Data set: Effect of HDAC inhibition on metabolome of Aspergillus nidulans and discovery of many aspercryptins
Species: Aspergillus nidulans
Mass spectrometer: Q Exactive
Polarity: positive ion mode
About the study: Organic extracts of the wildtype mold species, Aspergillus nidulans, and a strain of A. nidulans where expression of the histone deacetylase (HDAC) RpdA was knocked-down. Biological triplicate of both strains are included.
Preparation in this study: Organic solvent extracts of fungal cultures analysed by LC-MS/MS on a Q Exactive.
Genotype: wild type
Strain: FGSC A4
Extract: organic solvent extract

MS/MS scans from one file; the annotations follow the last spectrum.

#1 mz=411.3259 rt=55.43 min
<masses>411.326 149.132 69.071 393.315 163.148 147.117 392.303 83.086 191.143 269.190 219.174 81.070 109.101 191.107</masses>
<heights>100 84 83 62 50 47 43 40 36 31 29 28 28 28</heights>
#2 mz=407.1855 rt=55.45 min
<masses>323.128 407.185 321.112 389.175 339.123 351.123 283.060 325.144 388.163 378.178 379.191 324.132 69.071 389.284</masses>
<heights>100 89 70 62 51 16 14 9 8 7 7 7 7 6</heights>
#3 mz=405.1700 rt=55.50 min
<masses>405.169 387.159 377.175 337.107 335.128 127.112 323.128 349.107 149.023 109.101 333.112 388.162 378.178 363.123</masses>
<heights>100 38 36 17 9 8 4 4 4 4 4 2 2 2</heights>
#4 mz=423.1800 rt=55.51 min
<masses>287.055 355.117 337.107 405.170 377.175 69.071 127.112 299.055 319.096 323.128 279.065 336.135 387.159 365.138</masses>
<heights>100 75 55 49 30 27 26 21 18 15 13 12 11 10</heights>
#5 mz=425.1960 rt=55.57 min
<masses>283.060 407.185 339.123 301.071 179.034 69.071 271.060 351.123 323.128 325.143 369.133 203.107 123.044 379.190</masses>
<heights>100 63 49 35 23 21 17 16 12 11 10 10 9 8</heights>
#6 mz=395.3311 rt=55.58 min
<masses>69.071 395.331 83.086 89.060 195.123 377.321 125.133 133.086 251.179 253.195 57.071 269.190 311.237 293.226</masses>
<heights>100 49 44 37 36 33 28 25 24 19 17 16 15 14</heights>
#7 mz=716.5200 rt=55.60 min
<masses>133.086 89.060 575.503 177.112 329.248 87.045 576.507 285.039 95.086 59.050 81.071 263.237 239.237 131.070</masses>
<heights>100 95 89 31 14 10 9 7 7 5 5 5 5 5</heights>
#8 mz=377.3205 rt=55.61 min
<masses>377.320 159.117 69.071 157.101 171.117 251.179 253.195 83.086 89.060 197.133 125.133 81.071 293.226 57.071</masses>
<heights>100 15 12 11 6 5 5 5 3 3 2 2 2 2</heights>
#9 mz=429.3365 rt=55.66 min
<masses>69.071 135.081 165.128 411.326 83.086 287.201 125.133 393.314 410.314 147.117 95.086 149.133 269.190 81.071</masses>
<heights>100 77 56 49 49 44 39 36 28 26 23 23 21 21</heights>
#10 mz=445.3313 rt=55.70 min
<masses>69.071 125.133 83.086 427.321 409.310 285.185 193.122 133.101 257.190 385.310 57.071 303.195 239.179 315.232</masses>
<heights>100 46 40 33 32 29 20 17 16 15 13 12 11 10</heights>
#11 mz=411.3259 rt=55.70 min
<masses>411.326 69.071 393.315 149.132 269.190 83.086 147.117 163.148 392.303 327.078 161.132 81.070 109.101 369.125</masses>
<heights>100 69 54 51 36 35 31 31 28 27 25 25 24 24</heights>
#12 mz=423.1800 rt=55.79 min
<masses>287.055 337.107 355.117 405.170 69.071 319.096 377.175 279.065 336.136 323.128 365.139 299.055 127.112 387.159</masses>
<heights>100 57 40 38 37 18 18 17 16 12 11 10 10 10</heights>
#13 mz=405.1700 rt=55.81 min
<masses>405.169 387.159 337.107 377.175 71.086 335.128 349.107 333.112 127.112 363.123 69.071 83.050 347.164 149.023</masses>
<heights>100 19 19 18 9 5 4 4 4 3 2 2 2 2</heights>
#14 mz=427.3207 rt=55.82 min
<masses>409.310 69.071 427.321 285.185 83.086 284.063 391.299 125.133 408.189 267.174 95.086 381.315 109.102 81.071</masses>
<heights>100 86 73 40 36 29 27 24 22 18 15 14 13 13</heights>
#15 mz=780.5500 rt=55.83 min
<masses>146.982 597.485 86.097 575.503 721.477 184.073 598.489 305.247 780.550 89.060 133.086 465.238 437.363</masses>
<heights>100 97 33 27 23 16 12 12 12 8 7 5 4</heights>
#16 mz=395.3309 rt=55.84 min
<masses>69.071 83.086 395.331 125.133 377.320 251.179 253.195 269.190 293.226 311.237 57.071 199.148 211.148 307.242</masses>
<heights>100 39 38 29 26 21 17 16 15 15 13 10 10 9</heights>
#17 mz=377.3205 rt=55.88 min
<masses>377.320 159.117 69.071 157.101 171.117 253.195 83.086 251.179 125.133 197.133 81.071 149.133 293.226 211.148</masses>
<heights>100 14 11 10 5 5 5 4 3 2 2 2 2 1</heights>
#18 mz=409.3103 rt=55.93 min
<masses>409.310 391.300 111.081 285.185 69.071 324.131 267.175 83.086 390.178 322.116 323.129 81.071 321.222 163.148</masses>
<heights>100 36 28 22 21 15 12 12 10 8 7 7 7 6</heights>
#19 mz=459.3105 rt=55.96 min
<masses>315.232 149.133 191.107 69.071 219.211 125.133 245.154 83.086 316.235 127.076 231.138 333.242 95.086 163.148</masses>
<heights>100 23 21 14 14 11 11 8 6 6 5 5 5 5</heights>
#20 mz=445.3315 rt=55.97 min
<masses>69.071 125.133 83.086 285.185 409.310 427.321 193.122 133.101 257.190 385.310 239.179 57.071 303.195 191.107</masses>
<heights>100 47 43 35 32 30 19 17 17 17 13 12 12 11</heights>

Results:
1 (411.3259): Composition C28H43O2+; not identified further.
Fragment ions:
  411.326 = precursor
  393.315 = C28H41O+ (loss of H2O)
  269.190 = C19H25O+
  219.174 = C15H23O+
  191.143 = C13H19O+
  191.107 = C12H15O2+
  163.148 = C12H19+
  149.132 = C11H17+
  147.117 = C11H15+
  109.101 = C8H13+
  83.086 = C6H11+
  81.070 = C6H9+
  69.071 = C5H9+
2 (407.1855): Composition C25H27O5+; not identified further. Estimated probability 0.99.
Fragment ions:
  407.185 = precursor
  389.175 = C25H25O4+ (loss of H2O)
  379.191 = C24H27O4+ (loss of CO)
  351.123 = C21H19O5+ (loss of C4H8)
  339.123 = C20H19O5+ (loss of C5H8)
  325.144 = C20H21O4+ (loss of C5H6O)
  323.128 = C20H19O4+ (loss of C5H8O)
  321.112 = C20H17O4+ (loss of C5H10O)
  283.060 = C16H11O5+
  69.071 = C5H9+
3 (405.1700): Composition C25H25O5+; not identified further. May be an in-source fragment of 4.
Fragment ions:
  405.169 = precursor
  387.159 = C25H23O4+ (loss of H2O)
  377.175 = C24H25O4+ (loss of CO)
  363.123 = C22H19O5+ (loss of C3H6)
  349.107 = C21H17O5+ (loss of C4H8)
  337.107 = C20H17O5+ (loss of C5H8)
  335.128 = C21H19O4+ (loss of C4H6O)
  333.112 = C21H17O4+ (loss of C4H8O)
  323.128 = C20H19O4+ (loss of C5H6O)
  149.023 = C8H5O3+
  127.112 = C8H15O+
  109.101 = C8H13+
4 (423.1800): Ion C25H27O6+, likely [M+H]+ of C25H26O6; structure open. Estimated probability 0.92.
Fragment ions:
  405.170 = C25H25O5+ (loss of H2O)
  387.159 = C25H23O4+ (loss of 2 H2O)
  377.175 = C24H25O4+ (loss of CH2O2)
  365.138 = C22H21O5+ (loss of C3H6O)
  355.117 = C20H19O6+ (loss of C5H8)
  337.107 = C20H17O5+ (loss of C5H10O)
  336.135 = C21H20O4+•
  323.128 = C20H19O4+
  319.096 = C20H15O4+
  299.055 = C16H11O6+
  287.055 = C15H11O6+
  279.065 = C17H11O4+
  127.112 = C8H15O+
  69.071 = C5H9+
5 (425.1960): Composition C25H29O6+; not identified further.
Fragment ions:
  407.185 = C25H27O5+ (loss of H2O)
  379.190 = C24H27O4+ (loss of CH2O2)
  369.133 = C21H21O6+ (loss of C4H8)
  351.123 = C21H19O5+ (loss of C4H10O)
  339.123 = C20H19O5+ (loss of C5H10O)
  325.143 = C20H21O4+
  323.128 = C20H19O4+
  301.071 = C16H13O6+
  283.060 = C16H11O5+
  271.060 = C15H11O5+
  203.107 = C13H15O2+
  179.034 = C9H7O4+
  123.044 = C7H7O2+
  69.071 = C5H9+
6 (395.3311): Composition C28H43O+; not identified further. Likely class: Steroids and steroid derivatives. Estimated probability 1.00.
Fragment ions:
  395.331 = precursor
  377.321 = C28H41+ (loss of H2O)
  311.237 = C22H31O+ (loss of C6H12)
  293.226 = C22H29+
  269.190 = C19H25O+
  253.195 = C19H25+
  251.179 = C19H23+
  125.133 = C9H17+
  83.086 = C6H11+
  69.071 = C5H9+
  57.071 = C4H9+
7 (716.5200): PE 34:2, C39H74NO8P, [M+H]+; phosphatidylethanolamine by its class-specific fragments.
Fragment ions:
  575.503 = C37H67O4+
  329.248 = C22H33O2+
  263.237 = C18H31O+
  239.237 = C16H31O+
  131.070 = C6H11O3+
  95.086 = C7H11+
  87.045 = C4H7O2+
  81.071 = C6H9+
  59.050 = C3H7O+
8 (377.3205): Composition C28H41+; not identified further.
Structure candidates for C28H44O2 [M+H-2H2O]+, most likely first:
  CC1=C(C=CC2=CCCC3(C)C2CCC3C(C)C=CC(C)C(C)C)CC(O)CC1O, p=6%
  CC(C)C(C)C=CC(C)C1CCC2C3=C(CCC21C)C1(C)CCC(O)CC1(O)C=C3 (in silico), p=5%
  none of these, p=89%
Fragment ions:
  377.320 = precursor
  293.226 = C22H29+ (loss of C6H12)
  253.195 = C19H25+
  251.179 = C19H23+
  197.133 = C15H17+
  171.117 = C13H15+
  159.117 = C12H15+
  157.101 = C12H13+
  125.133 = C9H17+
  83.086 = C6H11+
  81.071 = C6H9+
  69.071 = C5H9+
  57.071 = C4H9+
9 (429.3365): Composition C28H45O3+; not identified further. Estimated probability 1.00.
Fragment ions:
  411.326 = C28H43O2+ (loss of H2O)
  393.314 = C28H41O+ (loss of 2 H2O)
  287.201 = C19H27O2+
  269.190 = C19H25O+
  165.128 = C11H17O+
  149.133 = C11H17+
  147.117 = C11H15+
  135.081 = C9H11O+
  125.133 = C9H17+
  95.086 = C7H11+
  83.086 = C6H11+
  81.071 = C6H9+
  69.071 = C5H9+
10 (445.3313): Composition C28H45O4+; not identified further.
Fragment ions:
  427.321 = C28H43O3+ (loss of H2O)
  409.310 = C28H41O2+ (loss of 2 H2O)
  385.310 = C26H41O2+ (loss of C2H4O2)
  315.232 = C21H31O2+
  303.195 = C19H27O3+
  285.185 = C19H25O2+
  257.190 = C18H25O+
  239.179 = C18H23+
  193.122 = C12H17O2+
  133.101 = C10H13+
  125.133 = C9H17+
  83.086 = C6H11+
  69.071 = C5H9+
  57.071 = C4H9+
11 (411.3259): Composition C28H43O2+; not identified further. Possibly an in-source product of 9.
Fragment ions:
  411.326 = precursor
  393.315 = C28H41O+ (loss of H2O)
  269.190 = C19H25O+
  163.148 = C12H19+
  161.132 = C12H17+
  149.132 = C11H17+
  147.117 = C11H15+
  109.101 = C8H13+
  83.086 = C6H11+
  81.070 = C6H9+
  69.071 = C5H9+
12 (423.1800): Ion C25H27O6+, likely [M+H]+ of C25H26O6; structure open. Estimated probability 0.91.
Fragment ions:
  405.170 = C25H25O5+ (loss of H2O)
  387.159 = C25H23O4+ (loss of 2 H2O)
  377.175 = C24H25O4+ (loss of CH2O2)
  365.139 = C22H21O5+ (loss of C3H6O)
  355.117 = C20H19O6+ (loss of C5H8)
  337.107 = C20H17O5+ (loss of C5H10O)
  336.136 = C21H20O4+•
  323.128 = C20H19O4+
  319.096 = C20H15O4+
  299.055 = C16H11O6+
  287.055 = C15H11O6+
  279.065 = C17H11O4+
  127.112 = C8H15O+
  69.071 = C5H9+
13 (405.1700): Composition C25H25O5+; not identified further. Estimated probability 1.00. Co-elutes with 12, which gives this ion as a fragment: possibly formed in the source.
Fragment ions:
  405.169 = precursor
  387.159 = C25H23O4+ (loss of H2O)
  377.175 = C24H25O4+ (loss of CO)
  363.123 = C22H19O5+ (loss of C3H6)
  349.107 = C21H17O5+ (loss of C4H8)
  347.164 = C23H23O3+ (loss of C2H2O2)
  337.107 = C20H17O5+ (loss of C5H8)
  335.128 = C21H19O4+ (loss of C4H6O)
  333.112 = C21H17O4+ (loss of C4H8O)
  149.023 = C8H5O3+
  127.112 = C8H15O+
  83.050 = C5H7O+
  71.086 = C5H11+
  69.071 = C5H9+
14 (427.3207): Composition C28H43O3+; not identified further. Likely class: Steroids and steroid derivatives. Estimated probability 1.00.
Fragment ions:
  427.321 = precursor
  409.310 = C28H41O2+ (loss of H2O)
  391.299 = C28H39O+ (loss of 2 H2O)
  381.315 = C27H41O+ (loss of CH2O2)
  285.185 = C19H25O2+
  267.174 = C19H23O+
  125.133 = C9H17+
  109.102 = C8H13+
  95.086 = C7H11+
  83.086 = C6H11+
  81.071 = C6H9+
  69.071 = C5H9+
15 (780.5500): Ion C42H80NNaO8P+, likely [M+Na]+ of C42H80NO8P; structure open. Likely class: Glycerophospholipids. Estimated probability 0.96.
Fragment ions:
  780.550 = precursor
  721.477 = C39H71NaO8P+ (loss of C3H9N)
  465.238 = C23H39NaO6P+
  146.982 = C2H5NaO4P+
  86.097 = C5H12N+
16 (395.3309): Composition C28H43O+; not identified further. Likely class: Steroids and steroid derivatives.
Structure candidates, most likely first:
  CC(C)C(C)C=CC(C)C1CC=C2C3=C(CCC21C)C1(C)CCC(O)CC1=CC3 as [M+H]+, p=14%
  Cerevisterol, CC(C)C(C)C=CC(C)C1CCC2C3=CC(O)C4(O)CC(O)CCC4(C)C3CCC21C as [M+H-2H2O]+, p=5%
  Ergosta-4,6,8,22E-tetraen-11beta-OL, CC(C)C(C)C=CC(C)C1CCC2C3=C(C(O)CC21C)C1(C)CCCC=C1C=C3 as [M+H]+, p=4%
  5,6-Epoxyergosterol, CC(C)C(C)C=CC(C)C1CCC2C3=CC4OC45CC(O)CCC5(C)C3CCC21C as [M+H-H2O]+, p=3%
  none of these, p=74%
Fragment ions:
  395.331 = precursor
  377.320 = C28H41+ (loss of H2O)
  311.237 = C22H31O+ (loss of C6H12)
  307.242 = C23H31+ (loss of C5H12O)
  293.226 = C22H29+
  269.190 = C19H25O+
  253.195 = C19H25+
  251.179 = C19H23+
  211.148 = C16H19+
  199.148 = C15H19+
  125.133 = C9H17+
  83.086 = C6H11+
  69.071 = C5H9+
  57.071 = C4H9+
17 (377.3205): Composition C28H41+; not identified further. Estimated probability 0.99.
Structure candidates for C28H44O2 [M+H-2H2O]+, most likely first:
  CC1=C(C=CC2=CCCC3(C)C2CCC3C(C)C=CC(C)C(C)C)CC(O)CC1O, p=6%
  CC(C)C(C)C=CC(C)C1CCC2C3=C(CCC21C)C1(C)CCC(O)CC1(O)C=C3 (in silico), p=5%
  none of these, p=89%
Fragment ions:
  377.320 = precursor
  293.226 = C22H29+ (loss of C6H12)
  253.195 = C19H25+
  251.179 = C19H23+
  211.148 = C16H19+
  197.133 = C15H17+
  171.117 = C13H15+
  159.117 = C12H15+
  157.101 = C12H13+
  149.133 = C11H17+
  125.133 = C9H17+
  83.086 = C6H11+
  81.071 = C6H9+
  69.071 = C5H9+
18 (409.3103): Composition C28H41O2+; not identified further. Estimated probability 1.00.
Fragment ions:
  409.310 = precursor
  391.300 = C28H39O+ (loss of H2O)
  321.222 = C23H29O+ (loss of C5H12O)
  285.185 = C19H25O2+
  267.175 = C19H23O+
  163.148 = C12H19+
  111.081 = C7H11O+
  83.086 = C6H11+
  81.071 = C6H9+
  69.071 = C5H9+
19 (459.3105): Composition C28H43O5+; not identified further. Likely class: Prenol lipids. Estimated probability 0.98.
Fragment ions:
  333.242 = C21H33O3+
  315.232 = C21H31O2+
  245.154 = C16H21O2+
  231.138 = C15H19O2+
  219.211 = C16H27+
  191.107 = C12H15O2+
  163.148 = C12H19+
  149.133 = C11H17+
  127.076 = C7H11O2+
  125.133 = C9H17+
  95.086 = C7H11+
  83.086 = C6H11+
  69.071 = C5H9+
20 (445.3315): Composition C28H45O4+; not identified further. Estimated probability 1.00.
Fragment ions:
  427.321 = C28H43O3+ (loss of H2O)
  409.310 = C28H41O2+ (loss of 2 H2O)
  385.310 = C26H41O2+ (loss of C2H4O2)
  303.195 = C19H27O3+
  285.185 = C19H25O2+
  257.190 = C18H25O+
  239.179 = C18H23+
  193.122 = C12H17O2+
  191.107 = C12H15O2+
  133.101 = C10H13+
  125.133 = C9H17+
  83.086 = C6H11+
  69.071 = C5H9+
  57.071 = C4H9+
